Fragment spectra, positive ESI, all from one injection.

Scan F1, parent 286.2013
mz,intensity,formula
85.029,100,C4H5O2+
286.201,38,precursor
60.081,10,C3H10N+
227.128,10,C12H19O4+ loss of C3H9N
70.066,8,C4H8N+
97.102,5,C7H13+ loss of C8H15NO4
144.102,4,
184.171,3,
125.096,1,
245.105,1,
215.096,1,
83.086,1,
Interpretation: Ion formula C15H28NO4+; adduct and structure open. Retention 204 s.

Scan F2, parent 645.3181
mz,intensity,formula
182.118,100,C10H16NO2+
168.102,22,C9H14NO2+
70.066,15,C4H8N+
82.065,13,C5H8N+
131.049,11,C9H7O+
316.155,9,C18H22NO4+
186.113,9,C9H16NO3+
150.091,6,C9H12NO+
645.320,4,precursor
86.097,4,
119.049,4,
108.081,3,
81.034,3,
183.121,3,
Interpretation: Ion formula C37H45N2O8+; adduct and structure open. Retention 210 s.

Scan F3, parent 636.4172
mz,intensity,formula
89.060,100,C4H9O2+
117.091,85,C6H13O2+
73.065,69,C4H9O+
133.086,66,C6H13O3+
70.066,59,
87.044,18,C4H7O2+
161.118,16,C8H17O3+
177.113,15,C8H17O4+
86.097,14,
72.081,4,
116.071,4,
120.081,3,
81.034,3,
131.070,3,
Interpretation: Ion formula C28H62NO14+; adduct and structure open. Retention 212 s.

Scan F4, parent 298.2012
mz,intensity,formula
182.118,100,C10H16NO2+ loss of C6H12O2
298.201,62,precursor
82.065,15,C5H8N+
200.129,6,C10H18NO3+ loss of C6H10O
150.092,5,C9H12NO+ loss of C7H16O3
183.121,4,
108.081,3,
168.102,2,
119.049,2,
71.086,2,
93.070,2,
122.097,1,
Interpretation: Ion formula C16H28NO4+; adduct and structure open. Retention 217 s.

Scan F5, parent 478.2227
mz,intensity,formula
182.118,100,C10H16NO2+
131.049,38,C9H7O+
478.222,27,precursor
89.060,24,
82.065,21,C5H8N+
133.086,13,
86.097,8,C5H12N+
70.066,7,C4H8N+
150.091,7,C9H12NO+
73.029,7,C3H5O2+
87.044,6,C4H7O2+
168.102,4,C9H14NO2+
108.081,3,
80.055,2,
Interpretation: Ion formula C28H32NO6+; adduct and structure open. Retention 223 s.

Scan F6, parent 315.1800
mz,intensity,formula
121.065,100,C8H9O+ loss of C8H18O5
89.060,66,C4H9O2+
165.091,29,C10H13O2+ loss of C6H14O4
93.070,24,C7H9+
133.086,22,C6H13O3+ loss of C10H14O3
147.080,8,C10H11O+ loss of C6H16O5
209.117,4,
91.054,4,
184.134,3,
87.044,3,
127.075,3,
Interpretation: Ion formula C16H27O6+; adduct and structure open. Retention 231 s.

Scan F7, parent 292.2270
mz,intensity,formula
292.227,100,precursor
274.216,26,C18H28NO+ loss of H2O
275.200,11,C18H27O2+ loss of NH3
81.070,7,C6H9+
123.081,6,C8H11O+ loss of C10H19NO
95.086,6,C7H11+ loss of C11H19NO2
93.070,5,C7H9+ loss of C11H21NO2
107.086,5,C8H11+ loss of C10H19NO2
145.101,5,C11H13+ loss of C7H17NO2
105.070,5,C8H9+ loss of C10H21NO2
274.188,4,
133.102,4,C10H13+ loss of C8H17NO2
67.055,4,C5H7+
121.101,4,C9H13+ loss of C9H17NO2
Interpretation: Ion formula C18H30NO2+; adduct and structure open. Retention 239 s.

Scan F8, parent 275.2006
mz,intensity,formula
275.201,100,precursor
133.101,32,C10H13+ loss of C8H14O2
147.117,24,C11H15+ loss of C7H12O2
119.086,22,C9H11+ loss of C9H16O2
105.070,17,C8H9+ loss of C10H18O2
93.070,14,C7H9+ loss of C11H18O2
81.070,14,C6H9+ loss of C12H18O2
107.086,13,C8H11+ loss of C10H16O2
145.101,12,C11H13+ loss of C7H14O2
95.086,11,C7H11+ loss of C11H16O2
131.085,11,C10H11+ loss of C8H16O2
257.190,11,C18H25O+ loss of H2O
159.117,11,C12H15+ loss of C6H12O2
91.054,10,C7H7+ loss of C11H20O2
Interpretation: Ion formula C18H27O2+; adduct and structure open. Retention 252 s.

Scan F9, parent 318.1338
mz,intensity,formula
105.034,100,C7H5O+
168.102,42,C9H14NO2+ loss of C8H6O3
136.076,31,C8H10NO+ loss of C9H10O4
141.055,14,C7H9O3+ loss of C10H11NO2
109.029,6,C6H5O2+
95.086,6,C7H11+
81.034,5,C5H5O+
113.060,4,C6H9O2+
111.044,4,C6H7O2+
93.070,4,C7H9+
81.070,4,
99.044,4,
270.071,4,
85.029,4,
Interpretation: C17H20NO5+; most likely C17H19NO5 as [M+H]+. No structure assigned. Retention 256 s.
Ranked candidates for C17H19NO5 [M+H]+: COC(=O)C1C(OC(=O)c2ccccc2)CC2CCC1N2C=O 42%; something else 58%

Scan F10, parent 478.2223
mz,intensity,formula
182.118,100,C10H16NO2+
478.223,25,precursor
82.065,21,C5H8N+
150.092,9,C9H12NO+
108.081,5,C7H10N+
168.102,4,
183.121,3,
181.101,3,
119.049,3,
122.097,2,
99.008,2,
89.060,2,
91.054,2,
200.128,2,
Interpretation: Ion formula C28H32NO6+; adduct and structure open. Retention 264 s.

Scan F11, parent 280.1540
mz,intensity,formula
262.144,100,C15H20NO3+ loss of H2O
140.034,26,C6H6NO3+ loss of C9H16O
280.156,16,precursor
244.134,14,C15H18NO2+ loss of 2 H2O
139.039,14,C7H7O3+ loss of C8H15NO
81.070,13,C6H9+ loss of C9H13NO4
95.085,11,C7H11+ loss of C8H11NO4
234.149,9,C14H20NO2+ loss of CH2O2
216.139,8,C14H18NO+ loss of CH2O2 + H2O
67.055,8,C5H7+
109.029,8,C6H5O2+ loss of C9H17NO2
107.086,7,C8H11+ loss of C7H11NO4
226.123,7,C15H16NO+ loss of 3 H2O
150.055,7,C8H8NO2+ loss of C7H14O2
Interpretation: Ion formula C15H22NO4+; adduct and structure open. Retention 264 s.

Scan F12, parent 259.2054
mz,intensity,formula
259.206,100,precursor
241.195,41,C18H25+ loss of H2O
173.133,35,C13H17+ loss of C5H10O
105.070,30,C8H9+ loss of C10H18O
145.101,29,C11H13+ loss of C7H14O
161.133,24,C12H17+ loss of C6H10O
143.086,22,C11H11+ loss of C7H16O
133.101,19,C10H13+ loss of C8H14O
147.116,19,C11H15+ loss of C7H12O
185.132,19,C14H17+ loss of C4H10O
159.117,19,C12H15+ loss of C6H12O
199.148,18,C15H19+ loss of C3H8O
131.086,18,C10H11+ loss of C8H16O
171.117,17,C13H15+ loss of C5H12O
Interpretation: Ion formula C18H27O+; adduct and structure open. Retention 264 s.

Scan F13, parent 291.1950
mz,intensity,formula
273.185,100,C18H25O2+ loss of H2O
291.195,62,precursor
245.189,36,C17H25O+ loss of CH2O2
133.101,31,C10H13+ loss of C8H14O3
149.096,29,C10H13O+ loss of C8H14O2
161.096,26,C11H13O+ loss of C7H14O2
119.085,22,C9H11+ loss of C9H16O3
95.086,21,C7H11+ loss of C11H16O3
107.086,21,C8H11+ loss of C10H16O3
135.081,20,C9H11O+ loss of C9H16O2
147.081,19,C10H11O+ loss of C8H16O2
105.070,18,C8H9+ loss of C10H18O3
81.070,18,C6H9+
93.070,16,C7H9+ loss of C11H18O3
Interpretation: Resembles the [M+H-2H2O]+ spectrum of FA 18:2;O3 (m/z 293.2111); the precursor differs by -H2. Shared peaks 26, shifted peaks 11. That gives C18H27O3+. The formula is firmer than the structure. Retention 272 s.

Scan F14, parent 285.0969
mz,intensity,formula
109.029,100,C6H5O2+ loss of C7H12O5
81.034,88,C5H5O+
127.039,39,C6H7O3+ loss of C7H10O4
71.049,37,C4H7O+
69.034,35,C4H5O+
141.055,34,C7H9O3+ loss of C6H8O4
97.029,32,C5H5O2+ loss of C8H12O5
99.044,28,C5H7O2+ loss of C8H10O5
111.044,25,C6H7O2+ loss of C7H10O5
85.029,25,C4H5O2+
285.098,23,precursor
95.049,22,C6H7O+ loss of C7H10O6
123.044,12,C7H7O2+ loss of C6H10O5
113.060,12,C6H9O2+ loss of C7H8O5
Interpretation: Ion formula probably C13H17O7+. Retention 277 s.

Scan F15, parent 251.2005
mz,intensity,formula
95.086,100,C7H11+ loss of C9H16O2
81.070,83,C6H9+ loss of C10H18O2
251.201,79,precursor
109.101,65,C8H13+ loss of C8H14O2
67.055,46,C5H7+ loss of C11H20O2
93.070,30,C7H9+ loss of C9H18O2
121.101,27,C9H13+ loss of C7H14O2
215.180,25,C16H23+ loss of 2 H2O
233.190,25,C16H25O+ loss of H2O
123.117,23,C9H15+ loss of C7H12O2
107.086,22,C8H11+ loss of C8H16O2
135.117,20,C10H15+ loss of C6H12O2
69.070,18,C5H9+ loss of C11H18O2
133.101,17,C10H13+ loss of C6H14O2
Interpretation: Ion formula C16H27O2+; adduct and structure open. Retention 281 s.

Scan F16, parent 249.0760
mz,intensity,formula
249.076,100,precursor
123.044,69,C7H7O2+ loss of C6H6O3
189.055,61,C11H9O3+ loss of C2H4O2
59.050,58,C3H7O+ loss of C10H6O4
81.034,51,C5H5O+ loss of C8H8O4
161.060,48,C10H9O2+ loss of C3H4O3
95.049,47,C6H7O+ loss of C7H6O4
217.050,46,C12H9O4+ loss of CH4O
109.029,45,C6H5O2+ loss of C7H8O3
81.070,35,C6H9+ loss of C7H4O5
173.081,30,
95.086,30,
139.039,30,C7H7O3+ loss of C6H6O2
191.034,29,C10H7O4+ loss of C3H6O
Interpretation: Ion formula C13H13O5+; adduct and structure open. Retention 282 s.

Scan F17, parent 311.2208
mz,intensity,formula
311.219,100,precursor
293.211,43,C18H29O3+ loss of H2O
139.112,26,C9H15O+ loss of C9H16O3
95.086,24,C7H11+
71.086,23,C5H11+
111.080,21,C7H11O+
99.081,20,C6H11O+
109.101,20,C8H13+
67.055,20,C5H7+
93.070,17,C7H9+
275.201,17,C18H27O2+ loss of 2 H2O
125.096,16,C8H13O+ loss of C10H18O3
151.112,14,C10H15O+ loss of C8H16O3
81.070,14,C6H9+
Interpretation: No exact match. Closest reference: FA 18:2;O ([M+H]+ 297.2424), shifted by +13.9793 (+O -H2). (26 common, 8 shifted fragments) Likely C18H30O4, observed as [M+H]+. The scaffold is a hypothesis. Retention 286 s.

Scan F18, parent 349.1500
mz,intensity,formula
81.034,100,C5H5O+
95.049,47,C6H7O+
155.070,47,C8H11O3+ loss of C7H14O6
111.044,47,C6H7O2+
99.044,46,C5H7O2+
141.055,41,C7H9O3+
57.034,40,C3H5O+
125.060,34,C7H9O2+
97.065,33,C6H9O+
113.060,31,C6H9O2+
109.029,28,C6H5O2+
69.034,28,C4H5O+
85.029,27,C4H5O2+
97.028,24,C5H5O2+
Interpretation: Ion formula C15H25O9+; adduct and structure open. Retention 289 s.

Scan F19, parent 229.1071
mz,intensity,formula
141.055,100,C7H9O3+ loss of C4H8O2
229.107,95,precursor
59.050,66,C3H7O+ loss of C8H10O4
109.029,60,C6H5O2+ loss of C5H12O3
81.034,35,C5H5O+ loss of C6H12O4
103.075,31,C5H11O2+ loss of C6H6O3
127.039,28,C6H7O3+ loss of C5H10O2
125.060,26,C7H9O2+ loss of C4H8O3
73.029,23,C3H5O2+ loss of C8H12O3
137.060,22,C8H9O2+ loss of C3H8O3
97.028,21,C5H5O2+ loss of C6H12O3
171.065,20,C8H11O4+ loss of C3H6O
111.044,19,C6H7O2+ loss of C5H10O3
95.049,18,C6H7O+ loss of C5H10O4
Interpretation: Ion formula C11H17O5+; adduct and structure open. Retention 304 s.

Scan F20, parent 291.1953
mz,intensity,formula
135.081,100,C9H11O+ loss of C9H16O2
291.196,65,precursor
242.248,56,
109.065,51,C7H9O+ loss of C11H18O2
273.187,49,
131.086,27,C10H11+ loss of C8H16O3
95.049,25,C6H7O+ loss of C12H20O2
81.070,25,C6H9+
79.054,22,C6H7+
217.159,22,C15H21O+ loss of C3H6O2
93.070,20,C7H9+ loss of C11H18O3
74.060,18,
88.076,18,
161.096,17,C11H13O+ loss of C7H14O2
Interpretation: Ion formula C18H27O3+; adduct and structure open. Retention 304 s.

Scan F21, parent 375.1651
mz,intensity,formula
99.044,100,C5H7O2+
59.050,99,C3H7O+
185.081,91,C9H13O4+ loss of C8H14O5
81.034,81,C5H5O+
109.029,76,C6H5O2+
141.055,75,C7H9O3+
155.071,52,C8H11O3+
95.049,51,C6H7O+
375.166,46,precursor
87.044,46,C4H7O2+
113.060,40,C6H9O2+
125.060,39,C7H9O2+
75.045,33,C3H7O2+
85.029,33,C4H5O2+
Interpretation: Ion formula probably C17H27O9+. Retention 304 s.

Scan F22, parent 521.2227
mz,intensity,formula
155.071,100,C8H11O3+
141.055,96,C7H9O3+
99.044,76,C5H7O2+
81.034,66,C5H5O+
125.060,55,C7H9O2+
109.029,52,C6H5O2+
113.060,51,C6H9O2+
95.049,42,C6H7O+
111.044,39,C6H7O2+
173.082,33,C8H13O4+
97.029,29,C5H5O2+
71.050,28,C4H7O+
127.076,27,C7H11O2+
139.039,27,C7H7O3+
Interpretation: Ion formula C23H37O13+; adduct and structure open. Retention 307 s.

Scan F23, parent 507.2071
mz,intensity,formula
141.055,100,C7H9O3+
155.070,69,C8H11O3+
81.034,68,C5H5O+
99.044,65,C5H7O2+
109.029,51,C6H5O2+
111.044,50,C6H7O2+
125.060,44,C7H9O2+
113.060,41,C6H9O2+
85.028,35,C4H5O2+
97.029,33,C5H5O2+
95.049,30,C6H7O+
97.065,29,C6H9O+
127.039,29,C6H7O3+
139.039,27,C7H7O3+
Interpretation: Ion formula C22H35O13+; adduct and structure open. Retention 312 s.

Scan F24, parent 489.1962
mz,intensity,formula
81.034,100,C5H5O+
141.055,98,C7H9O3+
109.029,76,C6H5O2+
99.044,61,C5H7O2+
111.044,58,C6H7O2+
113.060,57,C6H9O2+
95.049,40,C6H7O+
155.071,32,C8H11O3+
71.050,30,C4H7O+
85.029,30,C4H5O2+
125.060,30,C7H9O2+
139.039,26,C7H7O3+
127.039,24,C6H7O3+
97.029,23,C5H5O2+
Interpretation: Ion formula probably C22H33O12+. Retention 313 s.

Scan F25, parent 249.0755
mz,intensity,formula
249.076,100,precursor
59.050,70,C3H7O+ loss of C10H6O4
189.055,68,C11H9O3+ loss of C2H4O2
87.044,63,C4H7O2+ loss of C9H6O3
81.034,61,C5H5O+ loss of C8H8O4
109.028,51,C6H5O2+ loss of C7H8O3
217.050,45,C12H9O4+ loss of CH4O
161.060,42,C10H9O2+ loss of C3H4O3
111.044,39,C6H7O2+ loss of C7H6O3
141.055,38,C7H9O3+ loss of C6H4O2
99.044,36,C5H7O2+ loss of C8H6O3
95.049,30,C6H7O+ loss of C7H6O4
191.034,30,C10H7O4+ loss of C3H6O
105.070,29,C8H9+ loss of C5H4O5
Interpretation: Ion formula C13H13O5+; adduct and structure open. Retention 313 s.

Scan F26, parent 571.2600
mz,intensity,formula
155.070,100,C8H11O3+
99.044,25,C5H7O2+
95.049,18,C6H7O+
141.055,16,C7H9O3+
125.060,13,C7H9O2+
173.081,10,C8H13O4+
85.029,9,C4H5O2+
81.034,8,C5H5O+
109.028,7,C6H5O2+
75.044,7,C3H7O2+
127.075,7,C7H11O2+
113.060,7,C6H9O2+
159.066,6,C7H11O4+
111.044,5,C6H7O2+
Interpretation: Ion formula probably C24H43O15+. Retention 315 s.

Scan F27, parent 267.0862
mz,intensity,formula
267.086,100,precursor
109.029,79,C6H5O2+ loss of C7H10O4
81.034,54,C5H5O+ loss of C8H10O5
123.044,53,C7H7O2+ loss of C6H8O4
111.044,41,C6H7O2+ loss of C7H8O4
107.049,36,C7H7O+ loss of C6H8O5
189.055,35,C11H9O3+ loss of C2H6O3
161.060,34,C10H9O2+ loss of C3H6O4
137.060,33,C8H9O2+ loss of C5H6O4
147.044,31,C9H7O2+ loss of C4H8O4
165.055,29,C9H9O3+ loss of C4H6O3
139.039,28,C7H7O3+ loss of C6H8O3
151.039,28,C8H7O3+ loss of C5H8O3
97.029,24,C5H5O2+ loss of C8H10O4
Interpretation: Ion formula probably C13H15O6+. Retention 316 s.

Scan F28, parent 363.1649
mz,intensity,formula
155.070,100,C8H11O3+
81.034,65,C5H5O+
99.044,61,C5H7O2+
95.049,59,C6H7O+
111.044,49,C6H7O2+
125.060,44,C7H9O2+
141.055,40,C7H9O3+
97.028,37,C5H5O2+
109.029,36,C6H5O2+
211.097,36,C11H15O4+ loss of C5H12O5
71.049,35,C4H7O+
85.029,35,C4H5O2+
113.060,30,C6H9O2+
127.076,29,C7H11O2+
Interpretation: Ion formula C16H27O9+; adduct and structure open. Retention 319 s.

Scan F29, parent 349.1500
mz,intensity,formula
81.034,100,C5H5O+
125.060,58,C7H9O2+
99.044,55,C5H7O2+
113.060,47,C6H9O2+
111.044,41,C6H7O2+
155.071,40,C8H11O3+ loss of C7H14O6
85.028,39,C4H5O2+
141.055,36,C7H9O3+
129.054,36,C6H9O3+
95.049,35,C6H7O+
97.028,34,C5H5O2+
75.044,31,C3H7O2+
109.028,30,C6H5O2+
87.044,29,C4H7O2+
Interpretation: Ion formula C15H25O9+; adduct and structure open. Retention 319 s.

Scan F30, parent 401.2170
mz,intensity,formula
129.055,100,C6H9O3+
201.112,98,C10H17O4+
111.044,97,C6H7O2+
147.066,59,C6H11O4+
101.060,49,C5H9O2+
55.055,34,C4H7+
183.102,34,C10H15O3+
59.050,21,C3H7O+
83.050,8,C5H7O+
255.159,7,C14H23O4+ loss of C6H10O4
161.060,6,C10H9O2+
99.044,5,C5H7O2+
154.939,5,
103.075,4,C5H11O2+
Interpretation: Ion formula C20H33O8+; adduct and structure open. Retention 323 s.

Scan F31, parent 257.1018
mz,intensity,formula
141.055,100,C7H9O3+ loss of C5H8O3
59.050,60,C3H7O+ loss of C9H10O5
257.101,46,precursor
81.034,39,C5H5O+ loss of C7H12O5
109.028,38,C6H5O2+ loss of C6H12O4
99.044,33,C5H7O2+ loss of C7H10O4
185.081,29,C9H13O4+ loss of C3H4O2
139.039,28,C7H7O3+ loss of C5H10O3
73.065,27,C4H9O+ loss of C8H8O5
111.044,27,C6H7O2+ loss of C6H10O4
97.028,25,C5H5O2+ loss of C7H12O4
211.096,24,C11H15O4+ loss of CH2O2
240.098,14,
71.050,13,C4H7O+ loss of C8H10O5
Interpretation: Ion formula probably C12H17O6+. This ion alone may not settle the call. Retention 324 s.

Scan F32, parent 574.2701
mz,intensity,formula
155.070,100,C8H11O3+
99.044,27,C5H7O2+
141.055,23,C7H9O3+
173.081,15,C8H13O4+
95.049,13,C6H7O+
81.034,13,C5H5O+
159.065,12,C7H11O4+
111.044,11,C6H7O2+
109.029,10,C6H5O2+
85.029,10,C4H5O2+
113.060,8,C6H9O2+
191.091,8,C8H15O5+
125.060,8,C7H9O2+
127.039,7,C6H7O3+
Interpretation: C23H44NO15+; most likely C23H40O15 as [M+NH4]+. No structure assigned. Retention 324 s.

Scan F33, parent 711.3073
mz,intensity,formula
155.070,100,C8H11O3+
141.055,72,C7H9O3+
81.034,55,C5H5O+
113.060,39,C6H9O2+
99.044,35,C5H7O2+
125.060,34,C7H9O2+
111.044,33,C6H7O2+
95.049,27,C6H7O+
173.081,26,C8H13O4+
109.029,26,C6H5O2+
127.076,12,C7H11O2+
127.039,10,C6H7O3+
139.039,8,C7H7O3+
71.050,7,C4H7O+
Interpretation: C31H51O18+ fits the precursor and fragments; [M+H]+ of C31H50O18. Structure not assigned. Retention 325 s.

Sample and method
Sample origin: Homo sapiens
MS platform: Q Exactive
Extract: 80% methanol
Time: waking
Material: saliva
Dataset: SEED - Saliva Dataset
Tags: saliva, human, SEED
